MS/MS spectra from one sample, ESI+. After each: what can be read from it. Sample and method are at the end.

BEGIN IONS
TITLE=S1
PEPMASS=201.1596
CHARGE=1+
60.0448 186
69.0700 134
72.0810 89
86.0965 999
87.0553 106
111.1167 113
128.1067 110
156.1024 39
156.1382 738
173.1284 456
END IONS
The ion is C10H21N2O2+. Retention time: 166 s.
Peak formulas, by exact mass: 173.1284 C8H17N2O2+ (loss of C2H4); 156.1382 C9H18NO+ (loss of CH3NO); 128.1067 C7H14NO+ (loss of C3H7NO); 111.1167 C8H15+ (loss of C2H6N2O2); 87.0553 C3H7N2O+; 86.0965 C5H12N+; 72.0810 C4H10N+; 69.0700 C5H9+; 60.0448 C2H6NO+

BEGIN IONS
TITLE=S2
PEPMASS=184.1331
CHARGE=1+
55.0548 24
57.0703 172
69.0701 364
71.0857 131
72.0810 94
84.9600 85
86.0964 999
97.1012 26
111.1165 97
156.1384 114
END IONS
The ion is C10H18NO2+. Retention time: 166 s.
Peak formulas, by exact mass: 156.1384 C9H18NO+ (loss of CO); 111.1165 C8H15+ (loss of C2H3NO2); 86.0964 C5H12N+ (loss of C5H6O2); 72.0810 C4H10N+; 71.0857 C5H11+; 69.0701 C5H9+; 57.0703 C4H9+

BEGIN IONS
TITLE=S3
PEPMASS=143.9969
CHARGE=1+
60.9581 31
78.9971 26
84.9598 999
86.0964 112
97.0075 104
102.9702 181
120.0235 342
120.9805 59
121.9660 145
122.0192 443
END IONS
Not annotated. Retention time: 169 s.

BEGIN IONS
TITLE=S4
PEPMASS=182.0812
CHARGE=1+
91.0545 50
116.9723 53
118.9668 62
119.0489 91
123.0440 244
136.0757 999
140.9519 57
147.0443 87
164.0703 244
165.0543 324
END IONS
Level 2: Tyrosine | C9H11NO3 | [M+H]+ | NC(Cc1ccc(O)cc1)C(=O)O. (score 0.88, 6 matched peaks). Retention time: 173 s.
Peak formulas, by exact mass: 165.0543 C9H9O3+ (loss of NH3); 147.0443 C9H7O2+ (loss of H2O + NH3); 136.0757 C8H10NO+ (loss of CH2O2); 123.0440 C7H7O2+ (loss of C2H5NO); 119.0489 C8H7O+ (loss of CH5NO2); 91.0545 C7H7+ (loss of C2H5NO3)

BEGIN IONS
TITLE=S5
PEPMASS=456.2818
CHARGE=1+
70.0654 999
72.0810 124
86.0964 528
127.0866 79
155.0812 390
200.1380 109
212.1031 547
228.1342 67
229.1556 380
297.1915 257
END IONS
Likely formula C21H37N5O6 ([M+H]+, ion C21H38N5O6+). Likely class: Polypeptides. Retention time: 174 s.
Peak formulas, by exact mass: 297.1915 C14H25N4O3+; 229.1556 C11H21N2O3+; 228.1342 C10H18N3O3+; 212.1031 C9H14N3O3+; 155.0812 C7H11N2O2+; 127.0866 C6H11N2O+; 86.0964 C5H12N+; 72.0810 C4H10N+; 70.0654 C4H8N+

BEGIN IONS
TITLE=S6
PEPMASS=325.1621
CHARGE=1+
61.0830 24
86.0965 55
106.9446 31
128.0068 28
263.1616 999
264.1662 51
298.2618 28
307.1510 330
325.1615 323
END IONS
Likely formula C15H26O6 ([M+Na]+, ion C15H26NaO6+). Retention time: 177 s.
Peak formulas, by exact mass: 325.1615 precursor; 307.1510 C15H24NaO5+ (loss of H2O); 263.1616 C14H24NaO3+ (loss of CH2O3)

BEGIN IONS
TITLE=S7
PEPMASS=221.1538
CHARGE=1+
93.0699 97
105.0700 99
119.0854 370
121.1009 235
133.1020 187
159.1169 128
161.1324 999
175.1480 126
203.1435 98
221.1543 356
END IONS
The ion is C14H21O2+. May be an in-source fragment. Retention time: 178 s.
Peak formulas, by exact mass: 221.1543 precursor; 203.1435 C14H19O+ (loss of H2O); 175.1480 C13H19+ (loss of CH2O2); 161.1324 C12H17+ (loss of C2H4O2); 159.1169 C12H15+ (loss of C2H6O2); 133.1020 C10H13+ (loss of C4H8O2); 121.1009 C9H13+; 119.0854 C9H11+; 105.0700 C8H9+; 93.0699 C7H9+

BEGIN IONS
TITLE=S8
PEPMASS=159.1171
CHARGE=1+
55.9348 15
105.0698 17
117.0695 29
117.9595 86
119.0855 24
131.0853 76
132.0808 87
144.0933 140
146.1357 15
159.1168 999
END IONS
The ion is C12H15+. May be an in-source fragment. Retention time: 180 s.
Peak formulas, by exact mass: 159.1168 precursor; 144.0933 C11H12+•; 131.0853 C10H11+ (loss of C2H4); 119.0855 C9H11+ (loss of C3H4); 117.0695 C9H9+ (loss of C3H6); 105.0698 C8H9+ (loss of C4H6)

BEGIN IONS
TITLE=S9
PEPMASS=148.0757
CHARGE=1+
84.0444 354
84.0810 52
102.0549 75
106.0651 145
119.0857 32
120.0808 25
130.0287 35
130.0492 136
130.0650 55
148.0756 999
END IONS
The ion is C9H10NO+. Retention time: 180 s.
Peak formulas, by exact mass: 148.0756 precursor; 130.0650 C9H8N+ (loss of H2O); 120.0808 C8H10N+ (loss of CO); 106.0651 C7H8N+ (loss of C2H2O); 84.0444 C4H6NO+ (loss of C5H4)
Structure candidates for C9H9NO [M+H]+, most likely first: O=C1CCc2ccccc2N1: 0.38; 2,3-dihydro-1H-quinolin-4-one, O=C1CCNc2ccccc21: 0.05; not listed: 0.57

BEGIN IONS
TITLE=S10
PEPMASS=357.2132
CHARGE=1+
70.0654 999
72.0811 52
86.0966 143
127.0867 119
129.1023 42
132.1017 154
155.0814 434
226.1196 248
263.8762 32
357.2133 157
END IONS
Likely formula C16H28N4O5 ([M+H]+, ion C16H29N4O5+). Likely class: Polypeptides. Retention time: 181 s.
Peak formulas, by exact mass: 357.2133 precursor; 155.0814 C7H11N2O2+; 132.1017 C6H14NO2+; 129.1023 C6H13N2O+; 127.0867 C6H11N2O+; 86.0966 C5H12N+; 72.0811 C4H10N+; 70.0654 C4H8N+
Structure candidates for C16H28N4O5 [M+H]+, most likely first: CC(C)CC(NC(=O)C(C)NC(=O)CNC(=O)C1CCCN1)C(=O)O (in silico): 0.12; CCC(C)C(NC(=O)C(C)NC(=O)CNC(=O)C1CCCN1)C(=O)O (in silico): 0.06; not listed: 0.82

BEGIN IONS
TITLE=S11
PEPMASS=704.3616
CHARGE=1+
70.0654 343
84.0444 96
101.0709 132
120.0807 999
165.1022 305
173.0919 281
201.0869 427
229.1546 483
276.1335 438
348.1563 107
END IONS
The ion is C33H50N7O10+. Retention time: 186 s.
Peak formulas, by exact mass: 276.1335 C14H18N3O3+; 229.1546 C11H21N2O3+; 201.0869 C8H13N2O4+; 173.0919 C7H13N2O3+; 165.1022 C9H13N2O+; 120.0807 C8H10N+; 101.0709 C4H9N2O+; 84.0444 C4H6NO+; 70.0654 C4H8N+

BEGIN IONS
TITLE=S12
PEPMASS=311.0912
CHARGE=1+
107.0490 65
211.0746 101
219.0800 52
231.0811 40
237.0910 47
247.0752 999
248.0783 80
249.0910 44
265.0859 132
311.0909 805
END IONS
Likely formula C18H14O5 ([M+H]+, ion C18H15O5+). Retention time: 192 s.
Peak formulas, by exact mass: 311.0909 precursor; 265.0859 C17H13O3+ (loss of CH2O2); 249.0910 C17H13O2+ (loss of CH2O3); 247.0752 C17H11O2+ (loss of CH2O2 + H2O); 237.0910 C16H13O2+ (loss of C2H2O3); 219.0800 C16H11O+ (loss of C2H4O4); 211.0746 C14H11O2+; 107.0490 C7H7O+

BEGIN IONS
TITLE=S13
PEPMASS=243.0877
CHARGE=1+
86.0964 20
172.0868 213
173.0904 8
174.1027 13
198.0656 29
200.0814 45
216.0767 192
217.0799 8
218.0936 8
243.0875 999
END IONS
Putatively lumichrome (C12H10N4O2, [M+H]+): Cc1cc2nc3c(=O)[nH]c(=O)[nH]c3nc2cc1C. (Pteridines and derivatives). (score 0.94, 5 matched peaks). Retention time: 193 s.
Peak formulas, by exact mass: 243.0875 precursor; 216.0767 C11H10N3O2+ (loss of HCN); 200.0814 C11H10N3O+ (loss of HNCO); 198.0656 C11H8N3O+ (loss of CH3NO); 172.0868 C10H10N3+ (loss of C2HNO2)

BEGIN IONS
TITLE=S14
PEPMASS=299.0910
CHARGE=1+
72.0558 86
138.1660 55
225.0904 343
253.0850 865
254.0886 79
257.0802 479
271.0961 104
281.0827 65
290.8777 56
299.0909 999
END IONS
Likely formula C17H14O5 ([M+H]+, ion C17H15O5+). Retention time: 193 s.
Peak formulas, by exact mass: 299.0909 precursor; 271.0961 C16H15O4+ (loss of CO); 257.0802 C15H13O4+ (loss of C2H2O); 253.0850 C16H13O3+ (loss of CH2O2); 225.0904 C15H13O2+ (loss of C2H2O3)
Structure candidates for C17H14O5 [M+H]+, most likely first: Trichoflectin, CC=CC1=CC2=CC(=O)C3(C)OC(=O)C(C(C)=O)=C3C2=CO1: 0.18; 7-hydroxy-3-(4-methoxyphenyl)-7-methylisochromene-6,8-dione, COc1ccc(C2=CC3=CC(=O)C(C)(O)C(=O)C3=CO2)cc1: 0.03; not listed: 0.79

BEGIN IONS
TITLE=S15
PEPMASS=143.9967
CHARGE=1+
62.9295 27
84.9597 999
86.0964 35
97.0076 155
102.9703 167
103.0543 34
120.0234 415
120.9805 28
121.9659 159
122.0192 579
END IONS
Unassigned. Retention time: 193 s.

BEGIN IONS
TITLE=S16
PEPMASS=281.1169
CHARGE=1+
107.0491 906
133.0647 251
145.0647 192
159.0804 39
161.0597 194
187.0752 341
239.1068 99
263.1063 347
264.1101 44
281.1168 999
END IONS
The ion is C18H17O3+. Retention time: 195 s.
Peak formulas, by exact mass: 281.1168 precursor; 263.1063 C18H15O2+ (loss of H2O); 239.1068 C16H15O2+ (loss of C2H2O); 187.0752 C12H11O2+ (loss of C6H6O); 161.0597 C10H9O2+; 159.0804 C11H11O+; 145.0647 C10H9O+; 133.0647 C9H9O+; 107.0491 C7H7O+

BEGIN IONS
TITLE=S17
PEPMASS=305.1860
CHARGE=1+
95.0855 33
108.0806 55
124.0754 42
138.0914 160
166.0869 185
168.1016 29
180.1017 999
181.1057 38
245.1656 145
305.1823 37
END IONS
The ion is C17H25N2O3+. Retention time: 198 s.
Peak formulas, by exact mass: 305.1823 precursor; 245.1656 C15H21N2O+ (loss of C2H4O2); 180.1017 C10H14NO2+; 166.0869 C9H12NO2+; 138.0914 C8H12NO+; 124.0754 C7H10NO+; 108.0806 C7H10N+

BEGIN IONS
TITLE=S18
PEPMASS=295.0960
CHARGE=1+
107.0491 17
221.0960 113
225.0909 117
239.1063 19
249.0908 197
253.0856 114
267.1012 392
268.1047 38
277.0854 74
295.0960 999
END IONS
The ion is C18H15O4+. Retention time: 203 s.
Peak formulas, by exact mass: 295.0960 precursor; 277.0854 C18H13O3+ (loss of H2O); 267.1012 C17H15O3+ (loss of CO); 253.0856 C16H13O3+ (loss of C2H2O); 249.0908 C17H13O2+ (loss of CH2O2); 239.1063 C16H15O2+ (loss of C2O2); 225.0909 C15H13O2+ (loss of C3H2O2); 221.0960 C16H13O+ (loss of C2H2O3); 107.0491 C7H7O+

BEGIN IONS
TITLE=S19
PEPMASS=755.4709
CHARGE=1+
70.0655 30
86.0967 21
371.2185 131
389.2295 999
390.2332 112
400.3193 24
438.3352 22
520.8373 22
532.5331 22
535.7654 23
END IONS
The ion is C42H68NaO10+. Likely class: Fatty Acyls. Retention time: 204 s.
Peak formulas, by exact mass: 389.2295 C21H34NaO5+; 371.2185 C21H32NaO4+

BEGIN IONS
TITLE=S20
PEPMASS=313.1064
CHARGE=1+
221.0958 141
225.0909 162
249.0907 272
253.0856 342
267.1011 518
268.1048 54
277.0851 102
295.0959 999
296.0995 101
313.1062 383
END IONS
Likely formula C18H16O5 ([M+H]+, ion C18H17O5+). Retention time: 205 s.
Peak formulas, by exact mass: 313.1062 precursor; 295.0959 C18H15O4+ (loss of H2O); 277.0851 C18H13O3+ (loss of 2 H2O); 267.1011 C17H15O3+ (loss of CH2O2); 253.0856 C16H13O3+ (loss of C2H4O2); 249.0907 C17H13O2+ (loss of CH2O2 + H2O); 225.0909 C15H13O2+ (loss of C3H4O3); 221.0958 C16H13O+ (loss of C2H4O4)

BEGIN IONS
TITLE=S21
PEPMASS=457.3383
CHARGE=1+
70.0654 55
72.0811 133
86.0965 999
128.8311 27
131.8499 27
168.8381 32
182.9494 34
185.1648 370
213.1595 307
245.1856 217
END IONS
The ion is C23H45N4O5+. Retention time: 206 s.
Peak formulas, by exact mass: 245.1856 C12H25N2O3+; 213.1595 C11H21N2O2+; 185.1648 C10H21N2O+; 86.0965 C5H12N+; 72.0811 C4H10N+; 70.0654 C4H8N+

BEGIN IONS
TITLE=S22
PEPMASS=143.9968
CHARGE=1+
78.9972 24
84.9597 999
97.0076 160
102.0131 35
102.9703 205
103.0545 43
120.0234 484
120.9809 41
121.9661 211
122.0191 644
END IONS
No annotation. Retention time: 207 s.

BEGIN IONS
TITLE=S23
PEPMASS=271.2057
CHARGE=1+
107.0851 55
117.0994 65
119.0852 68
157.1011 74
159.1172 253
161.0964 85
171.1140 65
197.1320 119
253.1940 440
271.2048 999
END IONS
The ion is C19H27O+. Likely class: Steroids and steroid derivatives. Retention time: 209 s.
Peak formulas, by exact mass: 271.2048 precursor; 253.1940 C19H25+ (loss of H2O); 197.1320 C15H17+ (loss of C4H10O); 161.0964 C11H13O+; 159.1172 C12H15+; 157.1011 C12H13+; 119.0852 C9H11+; 107.0851 C8H11+
Structure candidates, most likely first: Dehydroepiandrosterone, CC12CCC3C(CC=C4CC(O)CCC43C)C1CCC2=O as [M+H-H2O]+: 0.20; CC12CCC3C(=CC=C4CCCCC43C)C1CCC2=O as [M+H]+: 0.16; not listed: 0.64

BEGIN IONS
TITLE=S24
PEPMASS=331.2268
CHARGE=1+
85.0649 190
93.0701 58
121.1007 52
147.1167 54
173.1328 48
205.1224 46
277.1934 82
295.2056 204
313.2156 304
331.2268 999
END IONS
Level 4: C21H31O3+. Retention time: 213 s.
Peak formulas, by exact mass: 331.2268 precursor; 313.2156 C21H29O2+ (loss of H2O); 295.2056 C21H27O+ (loss of 2 H2O); 205.1224 C13H17O2+; 173.1328 C13H17+; 147.1167 C11H15+; 121.1007 C9H13+; 93.0701 C7H9+; 85.0649 C5H9O+

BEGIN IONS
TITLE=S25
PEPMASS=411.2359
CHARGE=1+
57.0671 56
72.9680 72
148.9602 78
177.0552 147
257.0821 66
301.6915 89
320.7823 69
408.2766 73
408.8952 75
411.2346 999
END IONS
Unknown. Retention time: 215 s.

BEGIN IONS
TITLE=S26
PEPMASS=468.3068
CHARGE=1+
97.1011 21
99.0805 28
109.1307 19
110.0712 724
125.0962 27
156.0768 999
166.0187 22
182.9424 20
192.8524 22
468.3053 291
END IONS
The ion is C24H42N3O6+. Likely class: Carboxylic acids and derivatives. Retention time: 215 s.
Peak formulas, by exact mass: 468.3053 precursor; 156.0768 C6H10N3O2+; 110.0712 C5H8N3+

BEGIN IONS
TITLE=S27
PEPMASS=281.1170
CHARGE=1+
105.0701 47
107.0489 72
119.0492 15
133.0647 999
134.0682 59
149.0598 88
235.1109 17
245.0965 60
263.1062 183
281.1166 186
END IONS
The ion is C18H17O3+. Likely class: Furanoid lignans. Retention time: 215 s.
Peak formulas, by exact mass: 281.1166 precursor; 263.1062 C18H15O2+ (loss of H2O); 245.0965 C18H13O+ (loss of 2 H2O); 149.0598 C9H9O2+; 133.0647 C9H9O+; 107.0489 C7H7O+; 105.0701 C8H9+

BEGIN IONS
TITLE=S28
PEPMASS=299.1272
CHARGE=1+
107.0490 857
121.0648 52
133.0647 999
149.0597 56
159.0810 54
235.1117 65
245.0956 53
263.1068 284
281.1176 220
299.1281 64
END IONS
Putatively Enterolactone (C18H18O4, [M+H]+): c1ccc(O)cc1CC1C(=O)OCC1Cc1cccc(O)c1. Class: Furanoid lignans. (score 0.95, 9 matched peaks). Retention time: 216 s.
Peak formulas, by exact mass: 299.1281 precursor; 281.1176 C18H17O3+ (loss of H2O); 263.1068 C18H15O2+ (loss of 2 H2O); 245.0956 C18H13O+ (loss of 3 H2O); 235.1117 C17H15O+ (loss of CH2O2 + H2O); 159.0810 C11H11O+; 149.0597 C9H9O2+; 133.0647 C9H9O+; 121.0648 C8H9O+; 107.0490 C7H7O+ from *Cc1cccc(O)c1

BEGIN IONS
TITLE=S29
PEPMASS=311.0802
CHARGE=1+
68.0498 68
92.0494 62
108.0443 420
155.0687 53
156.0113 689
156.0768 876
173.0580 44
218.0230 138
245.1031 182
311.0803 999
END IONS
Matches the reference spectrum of Sulfadimethoxine. Formula C12H14N4O4S, ion [M+H]+, structure COc1cc(NS(=O)(=O)c2ccc(N)cc2)nc(OC)n1. The spectrum does not separate it from Sulfadoxine (COc1ncnc(NS(=O)(=O)c2ccc(N)cc2)c1OC). (Benzene and substituted derivatives). Retention time: 218 s.
Peak formulas, by exact mass: 311.0803 precursor; 245.1031 C12H13N4O2+ (loss of H2O2S); 218.0230 C6H8N3O4S+ (loss of C6H7N); 156.0768 C6H10N3O2+; 156.0113 C6H6NO2S+; 108.0443 C6H6NO+; 92.0494 C6H6N+

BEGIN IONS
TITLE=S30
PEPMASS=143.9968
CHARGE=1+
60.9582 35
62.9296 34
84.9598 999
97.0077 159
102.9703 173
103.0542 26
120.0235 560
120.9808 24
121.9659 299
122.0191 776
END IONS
No confident match or formula. Retention time: 219 s.

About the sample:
Organism: Rattus
MS platform: Q Exactive
Preparation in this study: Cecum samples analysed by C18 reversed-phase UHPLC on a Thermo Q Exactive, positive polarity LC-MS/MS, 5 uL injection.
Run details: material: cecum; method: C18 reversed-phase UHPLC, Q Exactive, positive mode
Dataset: SEED - Rat Cecum
Repository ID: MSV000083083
